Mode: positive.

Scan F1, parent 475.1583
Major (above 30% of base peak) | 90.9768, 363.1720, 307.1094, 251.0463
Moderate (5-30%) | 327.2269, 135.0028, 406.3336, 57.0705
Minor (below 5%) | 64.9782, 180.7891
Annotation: Unassigned. Eluted at 499 s.

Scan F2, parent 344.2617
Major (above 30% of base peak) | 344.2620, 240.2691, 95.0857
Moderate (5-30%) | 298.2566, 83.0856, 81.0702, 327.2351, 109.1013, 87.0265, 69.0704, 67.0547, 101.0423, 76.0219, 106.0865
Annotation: Ion C19H38NO2S+, likely [M+H]+ of C19H37NO2S; structure open. Likely class: Carboxylic acids and derivatives. (p = 0.95). Eluted at 424 s.
Chance of each structure for C19H37NO2S [M+H]+: CCCCCCCCCCCCCCCC1NC(C(=O)O)CS1 (in silico): 21%; none of these: 79%
Peaks: m/z 67.0547 C5H7+; m/z 69.0704 C5H9+; m/z 76.0219 C2H6NS+; m/z 81.0702 C6H9+; m/z 83.0856 C6H11+; m/z 87.0265 C4H7S+; m/z 95.0857 C7H11+; m/z 101.0423 C5H9S+; m/z 106.0865 C4H12NO2+; m/z 109.1013 C8H13+; m/z 240.2691 C16H34N+; m/z 298.2566 C18H36NS+ loss of CH2O2; m/z 327.2351 C19H35O2S+ loss of NH3; m/z 344.2620 precursor

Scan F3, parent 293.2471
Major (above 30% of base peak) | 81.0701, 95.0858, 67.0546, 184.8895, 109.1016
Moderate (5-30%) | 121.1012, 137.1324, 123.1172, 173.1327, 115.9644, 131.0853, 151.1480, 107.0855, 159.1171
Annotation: Ion formula C19H33O2+; adduct and structure open. Likely class: Fatty Acyls. (p = 1.00). Eluted at 435 s.
Peaks: m/z 67.0546 C5H7+; m/z 81.0701 C6H9+; m/z 95.0858 C7H11+; m/z 107.0855 C8H11+; m/z 109.1016 C8H13+; m/z 121.1012 C9H13+; m/z 123.1172 C9H15+; m/z 131.0853 C10H11+; m/z 137.1324 C10H17+; m/z 151.1480 C11H19+; m/z 159.1171 C12H15+

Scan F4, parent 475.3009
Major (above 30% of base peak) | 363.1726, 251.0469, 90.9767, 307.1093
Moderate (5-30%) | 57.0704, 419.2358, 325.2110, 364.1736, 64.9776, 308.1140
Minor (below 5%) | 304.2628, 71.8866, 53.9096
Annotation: Unknown. Eluted at 471 s.

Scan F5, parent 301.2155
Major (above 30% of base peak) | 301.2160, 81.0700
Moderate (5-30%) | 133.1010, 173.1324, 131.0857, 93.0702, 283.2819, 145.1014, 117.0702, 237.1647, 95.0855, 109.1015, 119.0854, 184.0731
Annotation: Formula only (level 4): ion C20H29O2+; adduct uncertain. Eluted at 368 s.
Peaks: m/z 81.0700 C6H9+; m/z 93.0702 C7H9+; m/z 95.0855 C7H11+; m/z 109.1015 C8H13+; m/z 117.0702 C9H9+; m/z 119.0854 C9H11+; m/z 131.0857 C10H11+; m/z 133.1010 C10H13+; m/z 145.1014 C11H13+; m/z 173.1324 C13H17+; m/z 237.1647 C18H21+ loss of C2H8O2; m/z 301.2160 precursor

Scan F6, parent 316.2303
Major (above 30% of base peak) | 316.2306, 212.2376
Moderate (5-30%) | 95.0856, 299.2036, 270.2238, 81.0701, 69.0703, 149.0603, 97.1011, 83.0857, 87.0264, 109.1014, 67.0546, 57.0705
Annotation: Ion C17H34NO2S+, likely [M+H]+ of C17H33NO2S; structure open. Likely class: Carboxylic acids and derivatives. (p = 0.95). Eluted at 380 s.
Chance of each structure for C17H33NO2S [M+H]+: 2-tridecyl-1,3-thiazolidine-4-carboxylic acid, CCCCCCCCCCCCCC1NC(C(=O)O)CS1: 42%; none of these: 58%
Peaks: m/z 57.0705 C4H9+; m/z 67.0546 C5H7+; m/z 69.0703 C5H9+; m/z 81.0701 C6H9+; m/z 83.0857 C6H11+; m/z 87.0264 C4H7S+; m/z 95.0856 C7H11+; m/z 97.1011 C7H13+; m/z 109.1014 C8H13+; m/z 212.2376 C14H30N+; m/z 299.2036 C17H31O2S+ loss of NH3; m/z 316.2306 precursor

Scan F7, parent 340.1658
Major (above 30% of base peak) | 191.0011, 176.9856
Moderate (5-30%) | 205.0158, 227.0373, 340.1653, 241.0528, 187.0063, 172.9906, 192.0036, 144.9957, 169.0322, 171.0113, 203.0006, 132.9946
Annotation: No annotation. Eluted at 472 s.

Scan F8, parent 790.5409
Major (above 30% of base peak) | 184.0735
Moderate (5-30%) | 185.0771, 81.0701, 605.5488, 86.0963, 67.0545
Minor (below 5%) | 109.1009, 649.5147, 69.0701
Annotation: Ion formula C45H77NO8P+; adduct and structure open. Likely class: Glycerophospholipids. (p = 1.00). Eluted at 535 s.
Peaks: m/z 67.0545 C5H7+; m/z 69.0701 C5H9+; m/z 81.0701 C6H9+; m/z 86.0963 C5H12N+; m/z 109.1009 C8H13+; m/z 184.0735 C5H15NO4P+; m/z 605.5488 C39H73O4+

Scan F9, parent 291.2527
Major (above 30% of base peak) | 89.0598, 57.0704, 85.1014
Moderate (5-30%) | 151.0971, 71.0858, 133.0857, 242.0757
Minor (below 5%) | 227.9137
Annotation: Ion formula C16H35O4+; adduct and structure open. Likely class: Organooxygen compounds. (p = 1.00). Eluted at 379 s.
Peaks: m/z 57.0704 C4H9+; m/z 71.0858 C5H11+; m/z 85.1014 C6H13+; m/z 151.0971 C6H15O4+

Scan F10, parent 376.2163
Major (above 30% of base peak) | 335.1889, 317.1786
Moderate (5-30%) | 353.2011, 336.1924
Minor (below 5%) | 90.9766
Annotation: No annotation. Eluted at 380 s.
